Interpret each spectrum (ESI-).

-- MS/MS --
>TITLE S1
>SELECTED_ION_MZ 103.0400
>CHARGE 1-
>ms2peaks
#1 57.034;100 <C3H5O->
#2 59.014;47 <C2H3O2->
#3 69.893;20
#4 71.050;52
#5 103.040;81 <C4H7O3- precursor>
-> Composition C4H7O3-; not identified further. Confidence 1.00. It comes off at 1476 s. CE 40.

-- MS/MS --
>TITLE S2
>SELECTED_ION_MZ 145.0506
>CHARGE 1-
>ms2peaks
#1 83.050;55 <C5H7O->
#2 99.081;33
#3 101.061;100 <C5H9O2->
#4 118.041;36
#5 129.851;20
#6 145.050;69 <C6H9O4- precursor>
-> Composition C6H9O4-; not identified further. Confidence 1.00. It comes off at 1469 s. CE 40.

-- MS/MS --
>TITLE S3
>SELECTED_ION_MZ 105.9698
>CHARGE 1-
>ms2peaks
#1 59.996;24
#2 64.019;14
#3 65.014;17
#4 78.959;100 <O3P->
#5 105.970;6 <CHNO3P- precursor>
-> Composition CHNO3P-; not identified further. Another ion of the same compound would help confirm this. Confidence 0.97. It comes off at 1478 s. CE 40.

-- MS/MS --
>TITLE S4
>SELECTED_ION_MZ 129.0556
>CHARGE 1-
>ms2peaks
#1 57.034;44 <C3H5O->
#2 58.994;75
#3 59.014;61 <C2H3O2->
#4 68.996;44
#5 85.029;91 <C4H5O2->
#6 85.066;57 <C5H9O->
#7 111.045;36 <C6H7O2->
#8 121.156;35
#9 129.056;100 <C6H9O3- precursor>
-> Composition C6H9O3-; not identified further. Confidence 1.00. It comes off at 1477 s. CE 40.

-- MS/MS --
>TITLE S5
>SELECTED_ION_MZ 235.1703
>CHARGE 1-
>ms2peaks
#1 99.926;3
#2 177.092;6 <C11H13O2->
#3 178.101;5
#4 190.849;12
#5 205.124;10 <C13H17O2->
#6 208.860;4
#7 220.147;100 <C14H20O2-•>
#8 231.146;4
#9 235.171;12 <C15H23O2- precursor>
-> Ion C15H23O2-, likely [M-H]- of C15H24O2; structure open. Likely class: Phenols. Confidence 1.00. It comes off at 1478 s. CE 40.
Structure candidates for C15H24O2 [M-H]-, most likely first: 2,6-di-tert-butyl-4-methoxyphenol, COc1cc(C(C)(C)C)c(O)c(C(C)(C)C)c1 (0.31); 2,5-Di-tert-butyl-4-methoxyphenol, COc1cc(C(C)(C)C)c(O)cc1C(C)(C)C (0.16); not listed (0.53)

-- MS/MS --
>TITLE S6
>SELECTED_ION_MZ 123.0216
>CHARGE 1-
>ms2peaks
#1 62.964;6
#2 78.959;100 <O3P->
#3 81.046;4
#4 82.030;6
#5 95.014;3
#6 108.022;3
#7 123.022;82 <C3H8O3P- precursor>
-> Ion C3H8O3P-, likely [M-H]- of C3H9O3P; structure open. Likely class: Organic phosphonic acids and derivatives. Confidence 0.97. It comes off at 1458 s. CE 40.
Structure candidates for C3H9O3P [M-H]-, most likely first: propylphosphonic acid, CCCP(=O)(O)O (0.28); propan-2-ylphosphonic acid, CC(C)P(=O)(O)O (0.09); not listed (0.63)

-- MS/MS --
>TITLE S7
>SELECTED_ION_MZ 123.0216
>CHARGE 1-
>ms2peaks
#1 62.964;3
#2 66.035;3
#3 78.959;100 <O3P->
#4 79.967;4
#5 80.975;4
#6 81.046;6
#7 82.030;6
#8 95.014;5
#9 108.022;3
#10 123.022;97 <C3H8O3P- precursor>
-> Ion C3H8O3P-, likely [M-H]- of C3H9O3P; structure open. Likely class: Organic phosphonic acids and derivatives. Confidence 0.97. It comes off at 1479 s. CE 40.
Structure candidates for C3H9O3P [M-H]-, most likely first: propylphosphonic acid, CCCP(=O)(O)O (0.28); propan-2-ylphosphonic acid, CC(C)P(=O)(O)O (0.09); not listed (0.63)

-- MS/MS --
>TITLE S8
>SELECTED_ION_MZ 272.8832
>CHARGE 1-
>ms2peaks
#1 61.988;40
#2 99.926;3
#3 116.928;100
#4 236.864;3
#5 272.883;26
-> Unassigned. It comes off at 1460 s. CE 40.

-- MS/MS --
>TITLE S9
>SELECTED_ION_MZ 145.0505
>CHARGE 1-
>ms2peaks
#1 71.050;30 <C4H7O->
#2 83.050;60 <C5H7O->
#3 99.082;78
#4 101.061;100 <C5H9O2->
#5 106.132;28
#6 145.051;90 <C6H9O4- precursor>
-> Composition C6H9O4-; not identified further. Confidence 0.99. It comes off at 1481 s. CE 40.

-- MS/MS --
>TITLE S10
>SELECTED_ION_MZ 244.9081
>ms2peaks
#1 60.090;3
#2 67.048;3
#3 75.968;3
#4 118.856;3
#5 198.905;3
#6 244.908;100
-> No confident match or formula. It comes off at 1474 s. CE 40.

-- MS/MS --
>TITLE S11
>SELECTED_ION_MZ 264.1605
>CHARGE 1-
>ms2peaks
#1 153.006;6
#2 178.051;62 <C9H8NO3->
#3 179.059;7 <C9H9NO3-•>
#4 264.161;100 <C15H22NO3- precursor>
-> Ion C15H22NO3-, likely [M-H]- of C15H23NO3; structure open. Confidence 0.99. It comes off at 1468 s. CE 40.

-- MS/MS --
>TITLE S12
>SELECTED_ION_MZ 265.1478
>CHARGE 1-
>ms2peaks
#1 96.960;100 <HO4S->
#2 265.147;96 <C12H25O4S- precursor>
-> Ion C12H25O4S-, likely [M-H]- of C12H26O4S; structure open. Likely class: Organic sulfuric acids and derivatives. Confidence 0.93. It comes off at 1476 s. CE 40.
Structure candidates for C12H26O4S [M-H]-, most likely first: Dodecyl sulfate, CCCCCCCCCCCCOS(=O)(=O)O (0.30); dodecan-5-yl hydrogen sulfate, CCCCCCCC(CCCC)OS(=O)(=O)O (0.05); dodecan-4-yl hydrogen sulfate, CCCCCCCCC(CCC)OS(=O)(=O)O (0.04); dodecan-6-yl hydrogen sulfate, CCCCCCC(CCCCC)OS(=O)(=O)O (0.04); not listed (0.57)

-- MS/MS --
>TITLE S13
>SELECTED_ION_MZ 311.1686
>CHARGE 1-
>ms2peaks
#1 58.034;2
#2 67.017;2
#3 183.012;52 <C8H7O3S->
#4 184.020;6 <C8H8O3S-•>
#5 197.028;3 <C9H9O3S->
#6 233.031;5
#7 311.169;100 <C17H27O3S- precursor>
-> Ion C17H27O3S-, likely [M-H]- of C17H28O3S; structure open. Likely class: Benzene and substituted derivatives. Confidence 0.98. It comes off at 1468 s. CE 40.
Structure candidates for C17H28O3S [M-H]-, most likely first: 4-undecan-3-ylbenzenesulfonic acid, CCCCCCCCC(CC)c1ccc(S(=O)(=O)O)cc1 (0.13); 4-undecan-6-ylbenzenesulfonic acid, CCCCCC(CCCCC)c1ccc(S(=O)(=O)O)cc1 (0.11); C11-LAS, CCCCCCC(CCCC)c1ccc(S(=O)(=O)O)cc1 (0.07); 4-undecan-2-ylbenzenesulfonic acid, CCCCCCCCCC(C)c1ccc(S(=O)(=O)O)cc1 (0.07); not listed (0.62)

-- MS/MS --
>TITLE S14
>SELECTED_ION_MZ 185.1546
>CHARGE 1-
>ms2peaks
#1 57.034;2 <C3H5O->
#2 97.066;3 <C6H9O->
#3 113.061;2 <C6H9O2->
#4 123.977;2
#5 135.945;5
#6 141.067;5
#7 141.092;8 <C8H13O2->
#8 185.155;100 <C11H21O2- precursor>
-> Ion C11H21O2-, likely [M-H]- of C11H22O2; structure open. Confidence 0.97. It comes off at 1487 s. CE 40.

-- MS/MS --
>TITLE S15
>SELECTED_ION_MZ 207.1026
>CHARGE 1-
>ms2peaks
#1 85.066;16 <C5H9O->
#2 91.019;6
#3 93.034;100 <C6H5O->
#4 137.024;97 <C7H5O3->
#5 143.050;11 <C10H7O->
#6 207.103;76 <C12H15O3- precursor>
-> Ion C12H15O3-, likely [M-H]- of C12H16O3; structure open. Confidence 1.00. It comes off at 1486 s. CE 40.
Structure candidates for C12H16O3 [M-H]-, most likely first: Isoamyl salicylate, CC(C)CCOC(=O)c1ccccc1O (0.36); Amyl salicylate, CCCCCOC(=O)c1ccccc1O (0.21); 2-methylbutyl 2-hydroxybenzoate, CCC(C)COC(=O)c1ccccc1O (0.04); not listed (0.39)

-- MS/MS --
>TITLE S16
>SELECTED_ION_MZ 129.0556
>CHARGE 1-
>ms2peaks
#1 56.079;41
#2 59.014;67 <C2H3O2->
#3 68.996;48
#4 85.030;100 <C4H5O2->
#5 85.066;66 <C5H9O->
#6 111.045;87 <C6H7O2->
#7 129.055;71 <C6H9O3- precursor>
-> Composition C6H9O3-; not identified further. Confidence 1.00. It comes off at 1487 s. CE 40.

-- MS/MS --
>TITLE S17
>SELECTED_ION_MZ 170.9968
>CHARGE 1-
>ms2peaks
#1 59.014;9 <C2H3O2->
#2 96.960;60 <HO4S->
#3 113.098;3
#4 127.076;40
#5 127.113;9
#6 153.092;4
#7 160.941;3
#8 170.997;100 <C3H7O6S- precursor>
-> Composition C3H7O6S-; not identified further. Likely class: Organic sulfuric acids and derivatives. Confidence 0.91. It comes off at 1480 s. CE 40.

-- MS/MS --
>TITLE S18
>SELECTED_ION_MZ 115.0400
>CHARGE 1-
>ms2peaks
#1 71.014;28 <C3H3O2->
#2 71.050;100 <C4H7O->
#3 71.997;13
#4 97.029;20 <C5H5O2->
#5 97.931;88
#6 115.040;49 <C5H7O3- precursor>
-> Ion C5H7O3-, likely [M-H]- of C5H8O3; structure open. Confidence 0.95. It comes off at 1477 s. CE 40.
Structure candidates for C5H8O3 [M-H]-, most likely first: 5-oxopentanoate, O=CCCCC(=O)O (0.15); 4-hydroxypent-2-enoic acid, CC(O)C=CC(=O)O (0.07); 3-hydroxypent-3-enoic acid, CC=C(O)CC(=O)O (0.07); not listed (0.71)

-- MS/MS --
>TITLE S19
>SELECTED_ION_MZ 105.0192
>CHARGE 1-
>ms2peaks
#1 59.014;100 <C2H3O2->
#2 59.996;8
#3 61.029;39 <C2H5O2->
#4 78.959;40
#5 88.031;8
#6 105.019;11 <C3H5O4- precursor>
-> Composition C3H5O4-; not identified further. Confidence 1.00. It comes off at 1472 s. CE 40.

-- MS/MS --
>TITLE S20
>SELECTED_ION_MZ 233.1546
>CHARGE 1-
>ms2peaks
#1 79.920;1
#2 97.066;2 <C6H9O->
#3 161.061;3 <C10H9O2->
#4 233.155;100 <C15H21O2- precursor>
-> Composition C15H21O2-; not identified further. Confidence 0.97. It comes off at 1478 s. CE 40.

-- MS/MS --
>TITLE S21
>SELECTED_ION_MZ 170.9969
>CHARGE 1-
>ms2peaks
#1 57.034;3 <C3H5O->
#2 59.014;8 <C2H3O2->
#3 81.025;3
#4 96.960;58 <HO4S->
#5 127.076;34
#6 127.113;11
#7 145.984;3
#8 153.092;3
#9 170.997;100 <C3H7O6S- precursor>
-> Composition C3H7O6S-; not identified further. Likely class: Organic sulfuric acids and derivatives. Confidence 0.91. It comes off at 1457 s. CE 40.

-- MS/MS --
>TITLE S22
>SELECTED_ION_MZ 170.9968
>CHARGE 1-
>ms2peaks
#1 59.014;6 <C2H3O2->
#2 78.959;3
#3 96.960;52 <HO4S->
#4 111.081;3
#5 125.097;4
#6 127.076;37
#7 127.113;10
#8 153.092;4
#9 170.997;100 <C3H7O6S- precursor>
-> Composition C3H7O6S-; not identified further. Likely class: Organic sulfuric acids and derivatives. Confidence 0.91. It comes off at 1469 s. CE 40.

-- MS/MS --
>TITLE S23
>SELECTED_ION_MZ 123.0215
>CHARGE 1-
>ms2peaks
#1 62.964;4
#2 78.959;100 <O3P->
#3 79.967;4
#4 82.029;5
#5 95.014;4
#6 123.022;82 <C3H8O3P- precursor>
-> Ion C3H8O3P-, likely [M-H]- of C3H9O3P; structure open. Confidence 0.97. It comes off at 1469 s. CE 40.
Structure candidates for C3H9O3P [M-H]-, most likely first: propylphosphonic acid, CCCP(=O)(O)O (0.28); propan-2-ylphosphonic acid, CC(C)P(=O)(O)O (0.09); not listed (0.63)

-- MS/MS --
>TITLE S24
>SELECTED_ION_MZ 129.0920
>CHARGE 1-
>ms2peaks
#1 58.994;2
#2 59.014;2 <C2H3O2->
#3 68.996;3
#4 85.030;3 <C4H5O2->
#5 129.092;100 <C7H13O2- precursor>
-> Ion C7H13O2-, likely [M-H]- of C7H14O2; structure open. Likely class: Fatty Acyls. Confidence 0.99. It comes off at 1469 s. CE 40.
Structure candidates for C7H14O2 [M-H]-, most likely first: 3,4-dimethyl valeric acid, CC(C)C(C)CC(=O)O (0.07); 2,2-Dimethylpentanoic acid, CCCC(C)(C)C(=O)O (0.06); CCCC(C)CC(=O)O (0.04); not listed (0.83)

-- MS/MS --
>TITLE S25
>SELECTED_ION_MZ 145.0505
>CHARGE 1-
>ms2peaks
#1 83.050;49 <C5H7O->
#2 99.082;34
#3 100.925;18
#4 101.061;100 <C5H9O2->
#5 134.165;20
#6 145.051;54 <C6H9O4- precursor>
-> Composition C6H9O4-; not identified further. Confidence 1.00. It comes off at 1458 s. CE 40.

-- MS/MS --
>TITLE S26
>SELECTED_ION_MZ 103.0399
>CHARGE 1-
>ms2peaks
#1 57.034;94 <C3H5O->
#2 59.014;41 <C2H3O2->
#3 59.025;20
#4 71.050;32
#5 92.880;21
#6 103.040;100 <C4H7O3- precursor>
-> Composition C4H7O3-; not identified further. Confidence 1.00. It comes off at 1464 s. CE 40.

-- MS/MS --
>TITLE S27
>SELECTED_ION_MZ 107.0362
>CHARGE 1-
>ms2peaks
#1 65.014;70 <C3HN2->
#2 90.924;36
#3 100.856;29
#4 107.036;100 <C4H3N4- precursor>
-> Ion C4H3N4-, likely [M-H]- of C4H4N4; structure open. Confidence 0.98. It comes off at 1472 s. CE 40.

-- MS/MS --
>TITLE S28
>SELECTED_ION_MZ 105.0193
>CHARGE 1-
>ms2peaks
#1 59.014;100 <C2H3O2->
#2 61.029;31 <C2H5O2->
#3 78.959;38
-> Composition C3H5O4-; not identified further. Confidence 1.00. It comes off at 1458 s. CE 40.

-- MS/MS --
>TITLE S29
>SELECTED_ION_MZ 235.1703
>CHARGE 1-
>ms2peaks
#1 177.092;6 <C11H13O2->
#2 178.100;5
#3 190.849;13
#4 205.123;11 <C13H17O2->
#5 208.860;3
#6 220.147;100 <C14H20O2-•>
#7 235.171;15 <C15H23O2- precursor>
-> Ion C15H23O2-, likely [M-H]- of C15H24O2; structure open. Likely class: Phenols. Confidence 1.00. It comes off at 1468 s. CE 40.
Structure candidates for C15H24O2 [M-H]-, most likely first: 2,6-di-tert-butyl-4-methoxyphenol, COc1cc(C(C)(C)C)c(O)c(C(C)(C)C)c1 (0.31); 2,5-Di-tert-butyl-4-methoxyphenol, COc1cc(C(C)(C)C)c(O)cc1C(C)(C)C (0.16); not listed (0.53)

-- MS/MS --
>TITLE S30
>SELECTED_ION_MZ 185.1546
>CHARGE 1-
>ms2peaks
#1 97.066;3 <C6H9O->
#2 123.056;3
#3 135.945;5
#4 141.067;4
#5 141.092;10 <C8H13O2->
#6 185.155;100 <C11H21O2- precursor>
-> Ion C11H21O2-, likely [M-H]- of C11H22O2; structure open. Likely class: Fatty Acyls. Confidence 1.00. It comes off at 1466 s. CE 40.

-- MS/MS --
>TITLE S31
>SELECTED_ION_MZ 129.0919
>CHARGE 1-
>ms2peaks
#1 57.034;2 <C3H5O->
#2 58.994;3
#3 68.996;2
#4 82.025;1
#5 85.029;4 <C4H5O2->
#6 85.066;2 <C5H9O->
#7 109.074;2
#8 129.092;100 <C7H13O2- precursor>
-> Ion C7H13O2-, likely [M-H]- of C7H14O2; structure open. Confidence 0.98. It comes off at 1480 s. CE 40.

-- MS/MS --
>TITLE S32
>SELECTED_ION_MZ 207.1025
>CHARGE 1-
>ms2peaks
#1 78.959;5
#2 85.066;14 <C5H9O->
#3 91.019;6
#4 93.035;100 <C6H5O->
#5 102.886;5
#6 126.929;8
#7 137.024;92 <C7H5O3->
#8 143.050;10 <C10H7O->
#9 207.103;73 <C12H15O3- precursor>
-> Ion C12H15O3-, likely [M-H]- of C12H16O3; structure open. Likely class: Benzene and substituted derivatives. Confidence 1.00. It comes off at 1464 s. CE 40.
Structure candidates for C12H16O3 [M-H]-, most likely first: Isoamyl salicylate, CC(C)CCOC(=O)c1ccccc1O (0.36); Amyl salicylate, CCCCCOC(=O)c1ccccc1O (0.21); 2-methylbutyl 2-hydroxybenzoate, CCC(C)COC(=O)c1ccccc1O (0.04); not listed (0.39)

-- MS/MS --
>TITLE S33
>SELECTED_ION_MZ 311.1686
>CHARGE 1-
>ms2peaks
#1 183.012;50 <C8H7O3S->
#2 184.020;5
#3 197.028;3 <C9H9O3S->
#4 311.169;100 <C17H27O3S- precursor>
-> Ion C17H27O3S-, likely [M-H]- of C17H28O3S; structure open. Likely class: Benzene and substituted derivatives. Confidence 0.99. It comes off at 1479 s. CE 40.
Structure candidates for C17H28O3S [M-H]-, most likely first: 4-undecan-3-ylbenzenesulfonic acid, CCCCCCCCC(CC)c1ccc(S(=O)(=O)O)cc1 (0.13); 4-undecan-6-ylbenzenesulfonic acid, CCCCCC(CCCCC)c1ccc(S(=O)(=O)O)cc1 (0.11); C11-LAS, CCCCCCC(CCCC)c1ccc(S(=O)(=O)O)cc1 (0.07); 4-undecan-2-ylbenzenesulfonic acid, CCCCCCCCCC(C)c1ccc(S(=O)(=O)O)cc1 (0.07); not listed (0.62)

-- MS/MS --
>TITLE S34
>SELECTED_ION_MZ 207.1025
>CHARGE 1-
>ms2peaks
#1 78.959;5
#2 79.958;8
#3 85.066;15 <C5H9O->
#4 93.035;100 <C6H5O->
#5 126.929;7
#6 137.024;96 <C7H5O3->
#7 143.050;11 <C10H7O->
#8 167.055;5
#9 197.994;8
#10 207.103;69 <C12H15O3- precursor>
-> Ion C12H15O3-, likely [M-H]- of C12H16O3; structure open. Likely class: Benzene and substituted derivatives. Confidence 0.99. It comes off at 1475 s. CE 40.
Structure candidates for C12H16O3 [M-H]-, most likely first: Isoamyl salicylate, CC(C)CCOC(=O)c1ccccc1O (0.35); Amyl salicylate, CCCCCOC(=O)c1ccccc1O (0.21); 2-methylbutyl 2-hydroxybenzoate, CCC(C)COC(=O)c1ccccc1O (0.04); not listed (0.40)

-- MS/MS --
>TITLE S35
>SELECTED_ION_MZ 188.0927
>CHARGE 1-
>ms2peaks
#1 69.001;6
#2 79.051;6
#3 102.056;100 <C4H8NO2->
#4 143.915;7
-> Ion C8H14NO4-, likely [M-H]- of C8H15NO4; structure open. Likely class: Carboxylic acids and derivatives. Confidence 0.92. It comes off at 1483 s. CE 40.

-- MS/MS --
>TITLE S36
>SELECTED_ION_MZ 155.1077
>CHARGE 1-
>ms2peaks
#1 55.018;8 <C3H3O->
#2 84.021;25
#3 99.081;12 <C6H11O->
#4 111.082;15 <C7H11O->
#5 113.060;12 <C6H9O2->
#6 115.921;25
#7 137.060;16
#8 137.097;21 <C9H13O->
#9 155.108;100 <C9H15O2- precursor>
-> Ion C9H15O2-, likely [M-H]- of C9H16O2; structure open. Likely class: Fatty Acyls. Confidence 0.99. It comes off at 1460 s. CE 40.
Structure candidates for C9H16O2 [M-H]-, most likely first: 4-Hydroxynonenal, CCCCCC(O)C=CC=O (0.35); not listed (0.65)

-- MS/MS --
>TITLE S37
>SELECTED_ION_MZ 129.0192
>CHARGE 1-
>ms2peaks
#1 57.034;56 <C3H5O->
#2 58.993;40
#3 59.014;45 <C2H3O2->
#4 68.996;48
#5 85.029;100 <C4H5O2->
#6 85.066;32
-> Composition C5H5O4-; not identified further. Confidence 1.00. It comes off at 1467 s. CE 40.

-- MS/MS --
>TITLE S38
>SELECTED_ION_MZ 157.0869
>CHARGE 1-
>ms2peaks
#1 59.014;29 <C2H3O2->
#2 78.959;42
#3 87.045;26 <C4H7O2->
#4 99.045;31 <C5H7O2->
#5 113.061;71 <C6H9O2->
#6 113.097;28 <C7H13O->
#7 116.928;59
#8 138.911;25
#9 139.892;42
#10 157.087;100 <C8H13O3- precursor>
-> Ion C8H13O3-, likely [M-H]- of C8H14O3; structure open. Confidence 0.92. It comes off at 1471 s. CE 40.
Structure candidates for C8H14O3 [M-H]-, most likely first: 2-Oxooctanoic acid, CCCCCCC(=O)C(=O)O (0.04); Butyric anhydride, CCCC(=O)OC(=O)CCC (0.04); 2-ethyl-3-oxohexanoic acid, CCCC(=O)C(CC)C(=O)O (0.04); not listed (0.88)

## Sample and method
Mass spectrometer: Thermo Q Exactive HF-X Orbitrap
Study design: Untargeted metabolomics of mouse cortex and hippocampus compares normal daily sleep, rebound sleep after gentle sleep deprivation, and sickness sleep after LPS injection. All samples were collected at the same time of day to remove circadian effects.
Method: data-dependent MS/MS, negative mode
Run type: pooled QC
This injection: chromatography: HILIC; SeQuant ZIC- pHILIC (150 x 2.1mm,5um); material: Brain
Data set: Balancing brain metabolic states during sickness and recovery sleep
